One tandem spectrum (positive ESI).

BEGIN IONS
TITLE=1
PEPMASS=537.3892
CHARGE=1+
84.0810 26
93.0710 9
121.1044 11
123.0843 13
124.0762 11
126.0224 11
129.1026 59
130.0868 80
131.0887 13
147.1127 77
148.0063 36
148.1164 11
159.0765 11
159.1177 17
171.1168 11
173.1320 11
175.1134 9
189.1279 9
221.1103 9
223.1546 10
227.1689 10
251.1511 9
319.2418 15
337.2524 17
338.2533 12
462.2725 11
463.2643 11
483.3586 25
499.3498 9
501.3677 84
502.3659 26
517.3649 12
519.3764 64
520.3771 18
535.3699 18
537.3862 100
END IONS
The precursor loses H4O2 (two waters) to 501.3677. C30H52N2O6, [M+H]+: Lys-bMCA or an isomer (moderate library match). CC(CCC(=O)NC(CCCCN)C(=O)O)C1CCC2C3C(O)C(O)C4CC(O)CCC4(C)C3CCC12C. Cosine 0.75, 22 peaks. Retention 130 s.

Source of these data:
Species: Mus musculus
Mass spectrometer: impact
Study design: Fecal metabolomics of ApoE knockout mice kept under normal oxygen or hypoxia, with some animals also given antibiotics. The design tests how hypoxia and antibiotic treatment change the fecal metabolome.
Material: feces
Genotype: ApoE knockout
Study: ApoE-Knockout Mice Hypoxia Antibiotics
